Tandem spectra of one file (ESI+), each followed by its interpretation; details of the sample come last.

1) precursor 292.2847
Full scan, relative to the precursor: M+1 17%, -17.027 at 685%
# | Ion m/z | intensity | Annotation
1 | 57.0337 | 3.5 | 
2 | 57.0703 | 40.5 | C4H9+
3 | 59.0496 | 100.0 | C3H7O+
4 | 69.0702 | 3.6 | 
5 | 71.0860 | 48.0 | C5H11+
6 | 85.1017 | 44.6 | C6H13+
7 | 117.0916 | 15.1 | C6H13O2+
8 | 135.1024 | 9.9 | C6H15O3+
What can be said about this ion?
Ion C16H38NO3+, likely [M+NH4]+ of C16H34O3; structure open. (p = 0.95). RT 11.1 min. CE 35.

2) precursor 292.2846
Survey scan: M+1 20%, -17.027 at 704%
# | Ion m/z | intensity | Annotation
1 | 57.0702 | 44.7 | C4H9+
2 | 59.0495 | 100.0 | C3H7O+
3 | 69.0702 | 3.5 | 
4 | 71.0860 | 48.9 | C5H11+
5 | 85.1016 | 41.0 | C6H13+
6 | 99.1171 | 3.3 | 
7 | 117.0916 | 13.7 | C6H13O2+
8 | 135.1020 | 6.8 | C6H15O3+
What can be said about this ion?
Ion C16H38NO3+, likely [M+NH4]+ of C16H34O3; structure open. (p = 0.95). RT 11.0 min. CE 35.

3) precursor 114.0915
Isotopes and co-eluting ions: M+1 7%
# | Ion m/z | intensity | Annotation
1 | 55.0181 | 2.1 | C3H3O+ (loss of C3H9N)
2 | 55.0546 | 4.8 | C4H7+ (loss of C2H5NO)
3 | 67.0545 | 2.5 | C5H7+ (loss of CH5NO)
4 | 69.0703 | 11.6 | C5H9+ (loss of CH3NO)
5 | 77.0388 | 1.2 | 
6 | 79.0547 | 14.5 | C6H7+ (loss of H2O + NH3)
7 | 86.0965 | 1.3 | C5H12N+ (loss of CO)
8 | 95.0495 | 1.3 | 
9 | 96.0814 | 6.9 | C6H10N+ (loss of H2O)
10 | 114.0919 | 100.0 | precursor
Identity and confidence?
The ion is C6H12NO+. (p = 1.00). RT 10.8 min. CE 35.

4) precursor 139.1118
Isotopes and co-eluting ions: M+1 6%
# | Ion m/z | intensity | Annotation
1 | 69.0340 | 100.0 | C4H5O+ (loss of C5H10)
2 | 94.9301 | 25.1 | 
3 | 97.8988 | 18.5 | 
4 | 114.9357 | 18.1 | 
5 | 139.1124 | 85.1 | precursor
Annotation?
The ion is C9H15O+. (p = 0.95). RT 10.9 min. CE 35.
Structure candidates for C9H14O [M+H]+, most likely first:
- Isophorone, CC1=CC(=O)CC(C)(C)C1: 0.34
- something else: 0.66

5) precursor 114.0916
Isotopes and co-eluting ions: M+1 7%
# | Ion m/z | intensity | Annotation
1 | 55.0545 | 1.7 | C4H7+ (loss of C2H5NO)
2 | 67.0545 | 2.0 | C5H7+ (loss of CH5NO)
3 | 68.0498 | 1.7 | C4H6N+ (loss of C2H6O)
4 | 69.0703 | 13.7 | C5H9+ (loss of CH3NO)
5 | 72.0811 | 1.8 | C4H10N+ (loss of C2H2O)
6 | 79.0547 | 14.4 | C6H7+ (loss of H2O + NH3)
7 | 95.0492 | 1.2 | 
8 | 96.0813 | 8.4 | C6H10N+ (loss of H2O)
9 | 97.0653 | 2.7 | C6H9O+ (loss of NH3)
10 | 114.0919 | 100.0 | precursor
Identity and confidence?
The ion is C6H12NO+. (p = 1.00). RT 11.1 min. CE 35.

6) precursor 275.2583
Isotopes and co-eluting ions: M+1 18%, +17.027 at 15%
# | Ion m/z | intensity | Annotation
1 | 57.0703 | 34.6 | C4H9+
2 | 59.0495 | 100.0 | C3H7O+
3 | 69.0703 | 4.9 | C5H9+
4 | 71.0860 | 68.2 | C5H11+
5 | 85.1017 | 52.8 | C6H13+
6 | 117.0914 | 7.2 | C6H13O2+
What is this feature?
Ion C16H35O3+, likely [M+H]+ of C16H34O3; structure open. (p = 0.99). RT 11.0 min. CE 35.
Structure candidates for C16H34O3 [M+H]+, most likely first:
- 1-(1-decoxypropan-2-yloxy)propan-2-ol, CCCCCCCCCCOCC(C)OCC(C)O: 0.11
- CC(C)CCCC(C)CCOCC(C)OCC(C)O (in silico): 0.08
- something else: 0.81

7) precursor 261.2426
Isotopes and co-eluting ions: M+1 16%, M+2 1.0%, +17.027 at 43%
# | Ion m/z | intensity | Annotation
1 | 57.0703 | 28.8 | C4H9+
2 | 59.0496 | 100.0 | C3H7O+
3 | 69.0702 | 3.5 | 
4 | 71.0860 | 45.8 | C5H11+
5 | 85.1017 | 28.3 | C6H13+
6 | 103.0760 | 48.8 | C5H11O2+
7 | 112.8963 | 18.1 | 
8 | 160.9020 | 3.6 | 
9 | 179.9951 | 3.2 | 
10 | 243.8464 | 3.6 | 
What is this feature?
Ion C15H33O3+, likely [M+H]+ of C15H32O3; structure open. Likely class: Organooxygen compounds. (p = 0.97). RT 10.8 min. CE 35.
Structure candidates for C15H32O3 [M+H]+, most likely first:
- 1-[2-(2-methoxyethoxy)ethoxy]decane, CCCCCCCCCCOCCOCCOC: 0.45
- something else: 0.55

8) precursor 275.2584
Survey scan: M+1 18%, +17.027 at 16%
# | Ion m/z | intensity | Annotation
1 | 57.0703 | 31.9 | C4H9+
2 | 59.0496 | 100.0 | C3H7O+
3 | 69.0702 | 3.9 | 
4 | 71.0860 | 67.0 | C5H11+
5 | 83.0859 | 3.6 | 
6 | 85.1017 | 52.0 | C6H13+
7 | 117.0915 | 7.7 | C6H13O2+
Annotation?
Ion C16H35O3+, likely [M+H]+ of C16H34O3; structure open. (p = 0.99). RT 11.1 min. CE 35.
Structure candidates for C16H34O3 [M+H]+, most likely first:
- 1-(1-decoxypropan-2-yloxy)propan-2-ol, CCCCCCCCCCOCC(C)OCC(C)O: 0.11
- CC(C)CCCC(C)CCOCC(C)OCC(C)O (in silico): 0.08
- something else: 0.81

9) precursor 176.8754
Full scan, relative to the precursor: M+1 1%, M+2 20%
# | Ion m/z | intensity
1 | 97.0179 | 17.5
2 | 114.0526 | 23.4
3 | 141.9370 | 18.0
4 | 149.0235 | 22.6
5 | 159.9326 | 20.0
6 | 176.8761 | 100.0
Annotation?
No confident match or formula. RT 10.7 min. CE 35.

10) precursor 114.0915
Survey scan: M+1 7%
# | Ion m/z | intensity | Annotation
1 | 55.0181 | 2.0 | C3H3O+ (loss of C3H9N)
2 | 55.0546 | 5.4 | C4H7+ (loss of C2H5NO)
3 | 67.0545 | 2.2 | C5H7+ (loss of CH5NO)
4 | 68.0498 | 2.5 | C4H6N+ (loss of C2H6O)
5 | 69.0703 | 11.3 | C5H9+ (loss of CH3NO)
6 | 72.0812 | 1.8 | C4H10N+ (loss of C2H2O)
7 | 79.0547 | 13.4 | C6H7+ (loss of H2O + NH3)
8 | 96.0814 | 7.2 | C6H10N+ (loss of H2O)
9 | 97.0653 | 1.8 | C6H9O+ (loss of NH3)
10 | 114.0919 | 100.0 | precursor
What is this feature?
The ion is C6H12NO+. (p = 1.00). RT 10.7 min. CE 35.

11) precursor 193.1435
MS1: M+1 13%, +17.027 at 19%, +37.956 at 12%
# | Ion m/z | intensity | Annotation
1 | 57.0339 | 5.3 | C3H5O+
2 | 59.0495 | 100.0 | C3H7O+
3 | 101.1304 | 3.6 | 
4 | 181.0584 | 3.7 | 
Which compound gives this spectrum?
The ion is C9H21O4+. (p = 0.98). RT 10.9 min. CE 35.
Structure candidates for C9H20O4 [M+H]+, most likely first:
- 2-[2-(2-hydroxypropoxy)propoxy]propan-1-ol, CC(O)COC(C)COC(C)CO: 0.30
- CC(CO)OCCCOCCCO (in silico): 0.03
- something else: 0.67

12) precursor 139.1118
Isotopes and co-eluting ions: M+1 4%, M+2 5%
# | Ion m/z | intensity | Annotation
1 | 69.0339 | 100.0 | C4H5O+ (loss of C5H10)
2 | 103.0938 | 19.2 | 
3 | 121.0403 | 17.0 | 
4 | 139.1124 | 64.5 | precursor
Identity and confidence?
The ion is C9H15O+. (p = 0.97). RT 11.1 min. CE 35.
Structure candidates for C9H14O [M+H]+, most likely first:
- Isophorone, CC1=CC(=O)CC(C)(C)C1: 0.36
- something else: 0.64

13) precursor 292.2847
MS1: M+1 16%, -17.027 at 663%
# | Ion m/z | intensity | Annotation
1 | 57.0337 | 4.1 | C3H5O+
2 | 57.0703 | 45.9 | C4H9+
3 | 59.0495 | 100.0 | C3H7O+
4 | 71.0860 | 42.3 | C5H11+
5 | 85.1017 | 41.2 | C6H13+
6 | 117.0917 | 11.7 | C6H13O2+
7 | 135.1023 | 7.4 | C6H15O3+
Best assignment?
Ion C16H38NO3+, likely [M+NH4]+ of C16H34O3; structure open. (p = 0.95). RT 10.9 min. CE 35.

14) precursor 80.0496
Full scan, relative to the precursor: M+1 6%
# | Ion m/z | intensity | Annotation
1 | 53.0391 | 9.5 | C4H5+ (loss of HCN)
2 | 56.0406 | 1.9 | 
3 | 61.9712 | 1.8 | 
4 | 65.0800 | 1.8 | 
5 | 80.0500 | 100.0 | precursor
Annotation?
The ion is C5H6N+. (p = 1.00). RT 11.1 min. CE 35.

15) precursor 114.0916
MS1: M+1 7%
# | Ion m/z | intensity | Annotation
1 | 55.0181 | 2.6 | C3H3O+ (loss of C3H9N)
2 | 55.0546 | 4.5 | C4H7+ (loss of C2H5NO)
3 | 67.0545 | 1.9 | C5H7+ (loss of CH5NO)
4 | 68.0498 | 1.6 | C4H6N+ (loss of C2H6O)
5 | 69.0703 | 12.3 | C5H9+ (loss of CH3NO)
6 | 72.0811 | 1.5 | C4H10N+ (loss of C2H2O)
7 | 79.0547 | 14.1 | C6H7+ (loss of H2O + NH3)
8 | 96.0813 | 8.6 | C6H10N+ (loss of H2O)
9 | 97.0652 | 2.6 | C6H9O+ (loss of NH3)
10 | 114.0919 | 100.0 | precursor
What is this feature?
The ion is C6H12NO+. Possibly formed in the source. (p = 1.00). RT 10.9 min. CE 35.

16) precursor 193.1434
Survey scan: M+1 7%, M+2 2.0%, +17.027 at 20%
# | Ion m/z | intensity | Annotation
1 | 57.0338 | 4.9 | C3H5O+
2 | 59.0495 | 100.0 | C3H7O+
3 | 65.0859 | 3.5 | 
4 | 105.0979 | 3.8 | 
What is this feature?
The ion is C9H21O4+. (p = 0.98). RT 11.1 min. CE 35.
Structure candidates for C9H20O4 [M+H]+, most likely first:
- 2-[2-(2-hydroxypropoxy)propoxy]propan-1-ol, CC(O)COC(C)COC(C)CO: 0.30
- 3-[3-(3-hydroxypropoxy)propoxy]propan-1-ol, OCCCOCCCOCCCO: 0.10
- CC(CO)OCCCOCCCO (in silico): 0.03
- something else: 0.57

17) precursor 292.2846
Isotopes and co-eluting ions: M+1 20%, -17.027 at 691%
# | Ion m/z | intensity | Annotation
1 | 57.0703 | 45.3 | C4H9+
2 | 59.0495 | 100.0 | C3H7O+
3 | 71.0860 | 51.6 | C5H11+
4 | 85.1017 | 45.2 | C6H13+
5 | 99.1174 | 3.2 | 
6 | 117.0916 | 13.9 | C6H13O2+
7 | 135.1023 | 6.8 | C6H15O3+
Best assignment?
Ion C16H38NO3+, likely [M+NH4]+ of C16H34O3; structure open. (p = 0.95). RT 10.6 min. CE 35.

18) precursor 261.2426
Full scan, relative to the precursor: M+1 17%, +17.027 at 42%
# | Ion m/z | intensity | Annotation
1 | 57.0703 | 28.2 | C4H9+
2 | 59.0496 | 100.0 | C3H7O+
3 | 71.0860 | 47.7 | C5H11+
4 | 85.1016 | 26.0 | C6H13+
5 | 92.9847 | 3.5 | 
6 | 103.0759 | 53.9 | C5H11O2+
7 | 112.8961 | 14.7 | 
8 | 121.0862 | 5.3 | C5H13O3+
9 | 164.9795 | 3.7 | 
Annotation?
Ion C15H33O3+, likely [M+H]+ of C15H32O3; structure open. Likely class: Organooxygen compounds. (p = 0.97). RT 11.0 min. CE 35.
Structure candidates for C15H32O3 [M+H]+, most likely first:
- 1-[2-(2-methoxyethoxy)ethoxy]decane, CCCCCCCCCCOCCOCCOC: 0.45
- something else: 0.55

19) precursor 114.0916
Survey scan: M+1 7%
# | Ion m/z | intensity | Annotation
1 | 55.0545 | 1.9 | C4H7+ (loss of C2H5NO)
2 | 67.0545 | 1.5 | C5H7+ (loss of CH5NO)
3 | 68.0498 | 1.4 | C4H6N+ (loss of C2H6O)
4 | 69.0703 | 10.7 | C5H9+ (loss of CH3NO)
5 | 71.0494 | 1.5 | C4H7O+ (loss of C2H5N)
6 | 79.0547 | 12.3 | C6H7+ (loss of H2O + NH3)
7 | 95.0497 | 1.3 | 
8 | 96.0813 | 6.8 | C6H10N+ (loss of H2O)
9 | 97.0650 | 2.6 | C6H9O+ (loss of NH3)
10 | 114.0919 | 100.0 | precursor
What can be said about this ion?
The ion is C6H12NO+. (p = 1.00). RT 11.0 min. CE 35.

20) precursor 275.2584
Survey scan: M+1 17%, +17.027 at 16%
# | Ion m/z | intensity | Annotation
1 | 57.0703 | 31.8 | C4H9+
2 | 59.0495 | 100.0 | C3H7O+
3 | 69.0701 | 4.8 | C5H9+
4 | 71.0860 | 64.6 | C5H11+
5 | 85.1017 | 51.0 | C6H13+
6 | 117.0916 | 5.4 | C6H13O2+
Best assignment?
Ion C16H35O3+, likely [M+H]+ of C16H34O3; structure open. (p = 0.99). RT 10.8 min. CE 35.
Structure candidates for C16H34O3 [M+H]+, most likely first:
- 1-(1-decoxypropan-2-yloxy)propan-2-ol, CCCCCCCCCCOCC(C)OCC(C)O: 0.11
- CC(C)CCCC(C)CCOCC(C)OCC(C)O (in silico): 0.08
- something else: 0.81

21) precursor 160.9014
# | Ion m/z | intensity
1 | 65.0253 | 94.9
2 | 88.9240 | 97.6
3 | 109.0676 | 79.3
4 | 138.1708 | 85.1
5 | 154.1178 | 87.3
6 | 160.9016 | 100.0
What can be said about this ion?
No confident match or formula. RT 10.7 min. CE 35.

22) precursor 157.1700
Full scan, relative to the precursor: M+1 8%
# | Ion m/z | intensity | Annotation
1 | 57.9620 | 3.5 | 
2 | 58.0655 | 100.0 | C3H8N+ (loss of C6H13N)
3 | 101.9780 | 4.0 | 
4 | 132.9934 | 4.3 | 
5 | 140.1442 | 28.9 | C9H18N+ (loss of NH3)
6 | 157.1707 | 31.7 | precursor
Identity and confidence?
Ion C9H21N2+, likely [M+H]+ of C9H20N2; structure open. (p = 0.87). RT 11.0 min. CE 35.

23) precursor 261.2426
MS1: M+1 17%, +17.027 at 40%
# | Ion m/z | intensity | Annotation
1 | 57.0703 | 24.3 | C4H9+
2 | 59.0495 | 100.0 | C3H7O+
3 | 71.0860 | 35.6 | C5H11+
4 | 85.1016 | 31.5 | C6H13+
5 | 103.0759 | 38.2 | C5H11O2+
6 | 111.1016 | 3.6 | 
7 | 112.8963 | 15.9 | 
8 | 155.2020 | 3.5 | 
9 | 188.1968 | 3.5 | 
10 | 199.9254 | 3.5 | 
Identity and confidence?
Ion C15H33O3+, likely [M+H]+ of C15H32O3; structure open. (p = 0.97). RT 11.1 min. CE 35.
Structure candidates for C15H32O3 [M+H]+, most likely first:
- 1-[2-(2-methoxyethoxy)ethoxy]decane, CCCCCCCCCCOCCOCCOC: 0.45
- something else: 0.55

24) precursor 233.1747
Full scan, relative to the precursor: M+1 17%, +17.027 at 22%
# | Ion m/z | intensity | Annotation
1 | 57.0339 | 100.0 | C3H5O+
2 | 59.0494 | 33.3 | C3H7O+
3 | 77.0992 | 7.3 | 
4 | 81.9747 | 7.4 | 
5 | 156.7994 | 7.5 | 
Which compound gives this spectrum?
The ion is C12H25O4+. (p = 0.91). RT 11.0 min. CE 35.
Structure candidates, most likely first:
- CC=COC(C)COCC(C)OCC(C)O as [M+H]+ (in silico): 0.07
- Tetrapropylene glycol, CC(O)COC(C)COC(C)COC(C)CO as [M+H-H2O]+: 0.06
- 3-[3-(3-prop-2-enoxypropoxy)propoxy]propan-1-ol, C=CCOCCCOCCCOCCCO as [M+H]+: 0.04
- something else: 0.83

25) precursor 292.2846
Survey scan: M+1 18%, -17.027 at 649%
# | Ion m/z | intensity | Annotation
1 | 57.0703 | 34.8 | C4H9+
2 | 59.0496 | 100.0 | C3H7O+
3 | 69.0702 | 5.3 | C5H9+
4 | 71.0860 | 77.0 | C5H11+
5 | 83.0859 | 3.8 | 
6 | 85.1017 | 75.7 | C6H13+
7 | 99.1172 | 4.3 | C7H15+
8 | 117.0916 | 22.6 | C6H13O2+
9 | 135.1024 | 11.7 | C6H15O3+
10 | 176.8762 | 3.3 | 
What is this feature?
Ion C16H38NO3+, likely [M+NH4]+ of C16H34O3; structure open. (p = 0.95). RT 10.8 min. CE 35.

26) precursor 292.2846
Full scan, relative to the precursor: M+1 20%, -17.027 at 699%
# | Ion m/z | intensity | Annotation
1 | 57.0703 | 40.4 | C4H9+
2 | 59.0496 | 100.0 | C3H7O+
3 | 69.0704 | 4.7 | C5H9+
4 | 71.0860 | 80.1 | C5H11+
5 | 83.0859 | 5.1 | C6H11+
6 | 85.1017 | 71.8 | C6H13+
7 | 117.0916 | 23.0 | C6H13O2+
8 | 135.1023 | 16.9 | C6H15O3+
9 | 141.1643 | 5.0 | C10H21+
10 | 176.8760 | 4.3 | 
Best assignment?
Ion C16H38NO3+, likely [M+NH4]+ of C16H34O3; structure open. (p = 0.95). RT 10.9 min. CE 35.

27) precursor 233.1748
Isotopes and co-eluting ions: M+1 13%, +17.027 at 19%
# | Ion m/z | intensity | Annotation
1 | 57.0339 | 100.0 | C3H5O+
2 | 59.0495 | 40.6 | C3H7O+
3 | 103.0294 | 8.1 | 
4 | 115.0757 | 8.0 | C6H11O2+
5 | 159.9151 | 6.8 | 
6 | 165.9734 | 6.9 | 
7 | 183.0350 | 7.0 | 
8 | 207.7990 | 7.2 | 
What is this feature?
The ion is C12H25O4+. (p = 0.98). RT 10.8 min. CE 35.
Structure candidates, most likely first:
- C=CCOCC(C)OCC(C)OCC(C)O as [M+H]+: 0.05
- Tetrapropylene glycol, CC(O)COC(C)COC(C)COC(C)CO as [M+H-H2O]+: 0.05
- something else: 0.90

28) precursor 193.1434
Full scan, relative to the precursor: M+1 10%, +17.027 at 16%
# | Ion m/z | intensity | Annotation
1 | 57.0339 | 5.1 | C3H5O+
2 | 59.0495 | 100.0 | C3H7O+
3 | 77.0858 | 3.3 | 
4 | 142.9289 | 3.5 | 
Which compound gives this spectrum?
The ion is C9H21O4+. (p = 0.98). RT 10.8 min. CE 35.
Structure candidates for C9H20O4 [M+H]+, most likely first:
- 2-[2-(2-hydroxypropoxy)propoxy]propan-1-ol, CC(O)COC(C)COC(C)CO: 0.30
- 3-[3-(3-hydroxypropoxy)propoxy]propan-1-ol, OCCCOCCCOCCCO: 0.10
- CC(CO)OCCCOCCCO (in silico): 0.03
- something else: 0.57

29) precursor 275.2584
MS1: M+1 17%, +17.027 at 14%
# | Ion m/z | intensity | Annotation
1 | 57.0703 | 32.0 | C4H9+
2 | 59.0496 | 100.0 | C3H7O+
3 | 69.0703 | 5.7 | C5H9+
4 | 71.0860 | 64.8 | C5H11+
5 | 85.1017 | 51.5 | C6H13+
6 | 117.0917 | 7.3 | C6H13O2+
What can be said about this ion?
Ion C16H35O3+, likely [M+H]+ of C16H34O3; structure open. (p = 0.99). RT 10.9 min. CE 35.
Structure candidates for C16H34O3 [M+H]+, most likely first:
- 1-(1-decoxypropan-2-yloxy)propan-2-ol, CCCCCCCCCCOCC(C)OCC(C)O: 0.11
- CC(C)CCCC(C)CCOCC(C)OCC(C)O (in silico): 0.08
- something else: 0.81

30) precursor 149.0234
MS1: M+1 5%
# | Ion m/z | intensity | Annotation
1 | 65.0389 | 100.0 | C5H5+ (loss of C3O3)
2 | 120.1153 | 36.1 | 
3 | 138.8587 | 35.9 | 
4 | 149.0237 | 77.0 | precursor
Annotation?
The ion is C8H5O3+. Possibly formed in the source. (p = 0.95). RT 10.7 min. CE 35.

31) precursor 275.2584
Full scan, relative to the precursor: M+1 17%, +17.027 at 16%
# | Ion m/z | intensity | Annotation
1 | 57.0703 | 31.3 | C4H9+
2 | 59.0496 | 100.0 | C3H7O+
3 | 69.0704 | 5.5 | C5H9+
4 | 71.0860 | 64.9 | C5H11+
5 | 85.1017 | 48.7 | C6H13+
6 | 117.0915 | 4.8 | C6H13O2+
Annotation?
Ion C16H35O3+, likely [M+H]+ of C16H34O3; structure open. (p = 0.99). RT 10.7 min. CE 35.
Structure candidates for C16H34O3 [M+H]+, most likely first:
- 1-(1-decoxypropan-2-yloxy)propan-2-ol, CCCCCCCCCCOCC(C)OCC(C)O: 0.11
- CC(C)CCCC(C)CCOCC(C)OCC(C)O (in silico): 0.08
- something else: 0.81

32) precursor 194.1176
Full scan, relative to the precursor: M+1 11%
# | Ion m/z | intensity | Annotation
1 | 58.0654 | 19.6 | C3H8N+
2 | 59.0495 | 39.5 | C3H7O+
3 | 64.0467 | 16.1 | 
4 | 107.0494 | 64.0 | C7H7O+ (loss of C4H9NO)
5 | 108.0292 | 14.7 | 
6 | 135.0445 | 100.0 | C8H7O2+ (loss of C3H9N)
7 | 160.2102 | 16.3 | 
8 | 194.1183 | 55.5 | precursor
What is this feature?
The ion is C11H16NO2+. (p = 1.00). RT 10.7 min. CE 35.
Structure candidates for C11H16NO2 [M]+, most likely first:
- (4-carboxyphenyl)methyl-trimethylazanium, C[N+](C)(C)Cc1ccc(C(=O)O)cc1: 0.33
- something else: 0.67

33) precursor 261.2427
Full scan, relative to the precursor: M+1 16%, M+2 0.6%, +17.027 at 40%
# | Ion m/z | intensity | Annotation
1 | 57.0703 | 27.9 | C4H9+
2 | 59.0495 | 100.0 | C3H7O+
3 | 71.0859 | 36.8 | C5H11+
4 | 85.1016 | 28.8 | C6H13+
5 | 103.0759 | 44.2 | C5H11O2+
6 | 112.8963 | 17.6 | 
7 | 121.0864 | 3.6 | 
8 | 141.0739 | 3.7 | 
9 | 162.0061 | 3.4 | 
10 | 184.9314 | 3.5 | 
What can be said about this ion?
Ion C15H33O3+, likely [M+H]+ of C15H32O3; structure open. Likely class: Organooxygen compounds. (p = 0.97). RT 10.9 min. CE 35.
Structure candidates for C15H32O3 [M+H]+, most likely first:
- 1-[2-(2-methoxyethoxy)ethoxy]decane, CCCCCCCCCCOCCOCCOC: 0.45
- something else: 0.55

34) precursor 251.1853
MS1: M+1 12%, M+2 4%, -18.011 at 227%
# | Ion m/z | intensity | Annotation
1 | 57.0337 | 18.2 | C3H5O+
2 | 58.0372 | 4.6 | 
3 | 59.0495 | 100.0 | C3H7O+
4 | 98.9053 | 4.3 | 
5 | 152.0122 | 4.6 | 
6 | 156.9513 | 4.6 | 
7 | 176.8762 | 13.4 | 
8 | 202.7601 | 5.3 | 
What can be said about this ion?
The ion is C12H27O5+. Another ion of the same compound would help confirm this. (p = 0.93). RT 10.8 min. CE 35.

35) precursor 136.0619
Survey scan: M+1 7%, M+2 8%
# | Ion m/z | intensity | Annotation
1 | 54.0415 | 10.4 | 
2 | 107.9088 | 11.4 | 
3 | 119.0355 | 32.2 | C5H3N4+ (loss of NH3)
4 | 136.0625 | 100.0 | precursor
What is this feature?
The ion is C5H6N5+. (p = 1.00). RT 11.1 min. CE 35.

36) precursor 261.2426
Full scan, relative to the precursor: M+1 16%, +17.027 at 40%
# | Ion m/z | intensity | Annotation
1 | 57.0703 | 24.0 | C4H9+
2 | 59.0495 | 100.0 | C3H7O+
3 | 71.0860 | 36.5 | C5H11+
4 | 85.1017 | 33.5 | C6H13+
5 | 87.9456 | 3.3 | 
6 | 103.0759 | 52.5 | C5H11O2+
7 | 112.8963 | 19.5 | 
8 | 121.0864 | 3.2 | 
9 | 136.1169 | 3.1 | 
10 | 160.9018 | 6.5 | 
What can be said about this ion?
Ion C15H33O3+, likely [M+H]+ of C15H32O3; structure open. Likely class: Organooxygen compounds. (p = 0.97). RT 10.7 min. CE 35.
Structure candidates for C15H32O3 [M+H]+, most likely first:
- 1-[2-(2-methoxyethoxy)ethoxy]decane, CCCCCCCCCCOCCOCCOC: 0.45
- something else: 0.55

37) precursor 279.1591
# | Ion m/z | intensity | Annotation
1 | 57.0703 | 21.4 | C4H9+
2 | 59.0496 | 36.4 | C3H7O+
3 | 60.0528 | 4.8 | 
4 | 71.0858 | 7.2 | C5H11+
5 | 85.1015 | 7.0 | C6H13+
6 | 103.0759 | 24.9 | C5H11O2+
7 | 121.0865 | 5.3 | C5H13O3+
8 | 149.0240 | 100.0 | C8H5O3+
9 | 201.0471 | 9.3 | 
10 | 219.0576 | 15.4 | 
What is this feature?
The ion is C16H23O4+. (p = 1.00). RT 10.8 min. CE 35.
Structure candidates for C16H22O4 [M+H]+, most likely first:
- Diisobutyl phthalate, CC(C)COC(=O)c1ccccc1C(=O)OCC(C)C: 0.15
- Octyl hydrogen phthalate, CCCCCCCCOC(=O)c1ccccc1C(=O)O: 0.07
- Dibutyl phthalate, CCCCOC(=O)c1ccccc1C(=O)OCCCC: 0.05
- something else: 0.73

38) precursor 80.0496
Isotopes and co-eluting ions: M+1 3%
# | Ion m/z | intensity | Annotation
1 | 53.0390 | 9.0 | C4H5+ (loss of HCN)
2 | 62.8920 | 1.7 | 
3 | 77.0382 | 1.6 | 
4 | 80.0500 | 100.0 | precursor
Best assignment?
The ion is C5H6N+. (p = 0.96). RT 10.7 min. CE 35.

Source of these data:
Sample origin: Vibrio cholerae
Acquired on: Thermo Fusion Orbitrap
Sample: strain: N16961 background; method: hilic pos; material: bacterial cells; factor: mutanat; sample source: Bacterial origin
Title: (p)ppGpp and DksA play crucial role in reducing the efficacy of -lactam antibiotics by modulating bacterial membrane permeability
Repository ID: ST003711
